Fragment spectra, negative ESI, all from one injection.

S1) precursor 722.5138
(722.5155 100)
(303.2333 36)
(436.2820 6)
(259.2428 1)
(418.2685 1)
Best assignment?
C41H73NO7P-; most likely C41H74NO7P as [M-H]-. No structure assigned. Likely class: Glycerophospholipids. Eluted at 2.2 min. Energy setting: 30.
Peak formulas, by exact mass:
722.5155 C41H73NO7P- precursor
436.2820 C21H43NO6P-
303.2333 C20H31O2-

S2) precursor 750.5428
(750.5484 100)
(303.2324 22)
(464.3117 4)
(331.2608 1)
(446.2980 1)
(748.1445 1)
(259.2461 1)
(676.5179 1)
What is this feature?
C43H77NO7P-; most likely C43H78NO7P as [M-H]-. No structure assigned. Likely class: Glycerophospholipids. Eluted at 2.1 min. Energy setting: 30.
Peak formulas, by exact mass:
750.5484 C43H77NO7P- precursor
303.2324 C20H31O2-

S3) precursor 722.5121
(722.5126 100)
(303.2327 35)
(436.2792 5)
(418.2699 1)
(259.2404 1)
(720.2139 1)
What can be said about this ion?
C41H73NO7P-; most likely C41H74NO7P as [M-H]-. No structure assigned. Likely class: Glycerophospholipids. Eluted at 2.1 min. Energy setting: 30.
Peak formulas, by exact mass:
722.5126 C41H73NO7P- precursor
303.2327 C20H31O2-

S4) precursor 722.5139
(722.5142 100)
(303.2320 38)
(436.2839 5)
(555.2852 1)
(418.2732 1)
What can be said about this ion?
C41H73NO7P-; most likely C41H74NO7P as [M-H]-. No structure assigned. Likely class: Glycerophospholipids. Eluted at 1.8 min. Energy setting: 30.
Peak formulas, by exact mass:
722.5142 C41H73NO7P- precursor
436.2839 C21H43NO6P-
303.2320 C20H31O2-

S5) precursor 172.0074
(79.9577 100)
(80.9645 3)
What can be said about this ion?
C6H6NO3S-; most likely C6H7NO3S as [M-H]-. No structure assigned. Eluted at 2.1 min. Energy setting: 30.
Structure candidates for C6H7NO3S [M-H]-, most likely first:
Metanilic acid, Nc1cccc(S(=O)(=O)O)c1 31%
Sulfanilic acid, Nc1ccc(S(=O)(=O)O)cc1 17%
Aniline-2-sulfonic acid, Nc1ccccc1S(=O)(=O)O 11%
7-azabicyclo[2.2.1]hepta-2,5-diene-2-sulfonic acid, O=S(=O)(O)C1=CC2C=CC1N2 3%
something else 38%

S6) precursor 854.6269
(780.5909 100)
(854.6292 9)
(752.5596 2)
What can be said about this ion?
Composition C48H89NO9P-; not identified further. Likely class: Glycerophospholipids. Eluted at 1.9 min. Energy setting: 30.
Peak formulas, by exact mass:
854.6292 C48H89NO9P- precursor
780.5909 C45H83NO7P- loss of C3H6O2

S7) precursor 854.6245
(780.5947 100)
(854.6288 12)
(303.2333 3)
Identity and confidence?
C48H89NO9P-; most likely C46H86NO7P as [M+CH3COO]-. No structure assigned. Likely class: Glycerophospholipids. Eluted at 2.2 min. Energy setting: 30.
Peak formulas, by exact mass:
854.6288 C48H89NO9P- precursor
780.5947 C45H83NO7P- loss of C3H6O2

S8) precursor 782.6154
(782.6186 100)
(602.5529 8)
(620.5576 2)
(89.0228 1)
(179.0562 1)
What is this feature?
[M-H]- of HexCer 39:2;O3, C45H85NO9. Eluted at 1.9 min. Energy setting: 30.
Peak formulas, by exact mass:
782.6186 C45H84NO9- precursor
602.5529 C39H72NO3-
179.0562 C6H11O6-

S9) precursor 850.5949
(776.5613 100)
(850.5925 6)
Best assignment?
[M+CH3COO]- of PC O-38:6, C46H82NO7P. Eluted at 2.2 min. Energy setting: 30.
Peak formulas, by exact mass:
850.5925 C48H85NO9P- precursor
776.5613 C45H79NO7P- loss of C3H6O2

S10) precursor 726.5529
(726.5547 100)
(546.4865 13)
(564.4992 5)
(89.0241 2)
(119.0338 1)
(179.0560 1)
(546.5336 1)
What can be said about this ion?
C41H76NO9-; most likely C41H77NO9 as [M-H]-. No structure assigned. Likely class: Sphingolipids. Eluted at 1.9 min. Energy setting: 30.
Peak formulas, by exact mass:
726.5547 C41H76NO9- precursor
564.4992 C35H66NO4-
179.0560 C6H11O6-
89.0241 C3H5O3-

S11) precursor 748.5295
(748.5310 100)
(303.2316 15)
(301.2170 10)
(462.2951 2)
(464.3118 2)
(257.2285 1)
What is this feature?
C43H75NO7P-; most likely C43H76NO7P as [M-H]-. No structure assigned. Likely class: Glycerophospholipids. Eluted at 2.2 min. Energy setting: 30.
Peak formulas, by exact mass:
748.5310 C43H75NO7P- precursor
303.2316 C20H31O2-
301.2170 C20H29O2-
257.2285 C19H29-

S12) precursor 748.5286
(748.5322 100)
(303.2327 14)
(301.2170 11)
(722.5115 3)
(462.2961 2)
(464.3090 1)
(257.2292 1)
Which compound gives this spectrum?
C43H75NO7P-; most likely C43H76NO7P as [M-H]-. No structure assigned. Likely class: Glycerophospholipids. Eluted at 2.2 min. Energy setting: 30.
Peak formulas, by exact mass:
748.5322 C43H75NO7P- precursor
722.5115 C41H73NO7P- loss of C2H2
303.2327 C20H31O2-
301.2170 C20H29O2-

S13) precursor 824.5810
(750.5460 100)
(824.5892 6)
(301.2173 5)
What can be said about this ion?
Composition C46H83NO9P-; not identified further. Likely class: Glycerophospholipids. Eluted at 2.2 min. Energy setting: 30.
Peak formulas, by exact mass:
824.5892 C46H83NO9P- precursor
750.5460 C43H77NO7P- loss of C3H6O2
301.2173 C20H29O2-

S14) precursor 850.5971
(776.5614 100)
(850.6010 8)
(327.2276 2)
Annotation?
[M+CH3COO]- of PC O-38:6, C46H82NO7P. Eluted at 2.2 min. Energy setting: 30.
Peak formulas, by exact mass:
850.6010 C48H85NO9P- precursor
776.5614 C45H79NO7P- loss of C3H6O2

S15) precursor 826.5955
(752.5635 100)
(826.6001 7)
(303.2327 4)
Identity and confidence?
[M+CH3COO]- of PC O-36:4, C44H82NO7P. Eluted at 1.9 min. Energy setting: 30.
Peak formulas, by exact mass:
826.6001 C46H85NO9P- precursor
752.5635 C43H79NO7P- loss of C3H6O2
303.2327 C20H31O2-

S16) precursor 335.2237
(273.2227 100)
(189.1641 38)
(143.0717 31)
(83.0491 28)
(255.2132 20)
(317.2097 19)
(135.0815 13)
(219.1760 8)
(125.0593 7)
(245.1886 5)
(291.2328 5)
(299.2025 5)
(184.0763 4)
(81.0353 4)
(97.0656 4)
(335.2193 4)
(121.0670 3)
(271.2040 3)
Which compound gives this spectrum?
Composition C20H31O4-; not identified further. Eluted at 1.8 min. Energy setting: 30.
Peak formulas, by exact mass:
335.2193 C20H31O4- precursor
299.2025 C20H27O2- loss of 2 H2O
291.2328 C19H31O2- loss of CO2
273.2227 C19H29O- loss of CH2O3
255.2132 C19H27- loss of CH4O4
219.1760 C15H23O-
189.1641 C14H21-
143.0717 C7H11O3-
135.0815 C9H11O-
81.0353 C5H5O-

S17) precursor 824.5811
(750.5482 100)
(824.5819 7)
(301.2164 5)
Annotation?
Composition C46H83NO9P-; not identified further. Likely class: Glycerophospholipids. Eluted at 2.3 min. Energy setting: 30.
Peak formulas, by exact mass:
824.5819 C46H83NO9P- precursor
301.2164 C20H29O2-

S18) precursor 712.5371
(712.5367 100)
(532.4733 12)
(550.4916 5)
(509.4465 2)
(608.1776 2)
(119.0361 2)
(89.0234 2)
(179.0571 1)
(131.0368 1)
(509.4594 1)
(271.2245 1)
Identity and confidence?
C40H74NO9-; most likely C40H75NO9 as [M-H]-. No structure assigned. Likely class: Sphingolipids. Eluted at 1.8 min. Energy setting: 30.
Peak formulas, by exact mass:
712.5367 C40H74NO9- precursor
532.4733 C34H62NO3-
509.4594 C32H61O4-
179.0571 C6H11O6-
89.0234 C3H5O3-

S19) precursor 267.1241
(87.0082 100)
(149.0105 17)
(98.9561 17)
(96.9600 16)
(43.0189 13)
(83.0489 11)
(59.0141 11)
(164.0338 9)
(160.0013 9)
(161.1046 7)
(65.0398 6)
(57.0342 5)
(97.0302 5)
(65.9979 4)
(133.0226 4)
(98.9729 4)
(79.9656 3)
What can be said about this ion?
Composition C14H19O5-; not identified further. Another ion of the same compound would help confirm this. Eluted at 1.9 min. Energy setting: 30.
Peak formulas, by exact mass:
97.0302 C5H5O2-
87.0082 C3H3O3-
65.0398 C5H5-
59.0141 C2H3O2-
57.0342 C3H5O-
43.0189 C2H3O-

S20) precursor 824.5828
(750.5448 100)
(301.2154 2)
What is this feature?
Composition C46H83NO9P-; not identified further. Likely class: Glycerophospholipids. Eluted at 1.8 min. Energy setting: 30.
Peak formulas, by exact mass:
750.5448 C43H77NO7P- loss of C3H6O2

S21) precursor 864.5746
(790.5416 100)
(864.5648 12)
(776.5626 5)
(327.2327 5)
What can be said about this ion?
Composition C48H83NO10P-; not identified further. Likely class: Glycerophospholipids. Eluted at 2.2 min. Energy setting: 30.
Peak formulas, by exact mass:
790.5416 C45H77NO8P- loss of C3H6O2
776.5626 C45H79NO7P- loss of C3H4O3
327.2327 C22H31O2-

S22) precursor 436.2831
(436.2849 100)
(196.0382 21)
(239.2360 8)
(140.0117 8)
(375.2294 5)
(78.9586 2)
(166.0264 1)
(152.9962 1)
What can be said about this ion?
Composition C21H43NO6P-; not identified further. Likely class: Glycerophospholipids. Eluted at 2.2 min. Energy setting: 30.
Peak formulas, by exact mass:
436.2849 C21H43NO6P- precursor
375.2294 C19H36O5P- loss of C2H7NO
196.0382 C5H11NO5P-
140.0117 C2H7NO4P-
78.9586 O3P-

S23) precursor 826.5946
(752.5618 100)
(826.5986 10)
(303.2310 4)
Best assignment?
Composition C46H85NO9P-; not identified further. Likely class: Glycerophospholipids. Eluted at 1.9 min. Energy setting: 30.
Peak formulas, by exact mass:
826.5986 C46H85NO9P- precursor
752.5618 C43H79NO7P- loss of C3H6O2

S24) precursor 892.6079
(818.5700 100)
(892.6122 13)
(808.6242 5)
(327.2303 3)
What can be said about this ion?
[M+CH3COO]- of PC 40:6, C48H84NO8P. Eluted at 2.2 min. Energy setting: 30.
Peak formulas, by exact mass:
892.6122 C50H87NO10P- precursor
818.5700 C47H81NO8P- loss of C3H6O2
808.6242 C47H87NO7P- loss of C3O3

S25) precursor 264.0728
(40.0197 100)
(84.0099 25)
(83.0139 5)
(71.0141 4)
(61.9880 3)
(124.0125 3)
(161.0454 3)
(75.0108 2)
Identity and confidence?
Best formula C9H15NO8 as [M-H]-; not identified further. Eluted at 1.8 min. Energy setting: 30.
Peak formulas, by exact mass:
84.0099 C3H2NO2-
83.0139 C4H3O2-
40.0197 C2H2N-

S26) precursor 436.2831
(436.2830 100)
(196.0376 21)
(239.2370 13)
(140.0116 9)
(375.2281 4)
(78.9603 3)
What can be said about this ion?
Composition C21H43NO6P-; not identified further. Likely class: Glycerophospholipids. Eluted at 2.3 min. Energy setting: 30.
Peak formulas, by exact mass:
436.2830 C21H43NO6P- precursor
239.2370 C16H31O-
196.0376 C5H11NO5P-
140.0116 C2H7NO4P-

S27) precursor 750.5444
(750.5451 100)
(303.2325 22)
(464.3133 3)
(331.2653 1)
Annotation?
[M-H]- of PE O-38:5, C43H78NO7P. Eluted at 2.2 min. Energy setting: 30.
Peak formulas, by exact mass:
750.5451 C43H77NO7P- precursor
464.3133 C23H47NO6P-
331.2653 C22H35O2-
303.2325 C20H31O2-

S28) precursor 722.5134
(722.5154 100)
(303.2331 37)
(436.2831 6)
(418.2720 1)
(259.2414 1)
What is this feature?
C41H73NO7P-; most likely C41H74NO7P as [M-H]-. No structure assigned. Likely class: Glycerophospholipids. Eluted at 2.2 min. Energy setting: 30.
Peak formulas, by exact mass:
722.5154 C41H73NO7P- precursor
436.2831 C21H43NO6P-
303.2331 C20H31O2-

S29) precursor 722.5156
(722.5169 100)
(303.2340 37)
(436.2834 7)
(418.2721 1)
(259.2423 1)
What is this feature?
C41H73NO7P-; most likely C41H74NO7P as [M-H]-. No structure assigned. Likely class: Glycerophospholipids. Eluted at 2.2 min. Energy setting: 30.
Peak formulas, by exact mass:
722.5169 C41H73NO7P- precursor
436.2834 C21H43NO6P-
303.2340 C20H31O2-

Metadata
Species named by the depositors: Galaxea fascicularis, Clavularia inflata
Mass spectrometer: ABI Sciex 6600 TripleTOF
Sample metadata: time: 72 h; material: whole coral holobiont; treatment: control (27 °C); method: HILIC, negative mode; chromatography: HILIC; ACQUITY UPLC BEH Amide (100 x 2.1mm,1.7um)
Dataset: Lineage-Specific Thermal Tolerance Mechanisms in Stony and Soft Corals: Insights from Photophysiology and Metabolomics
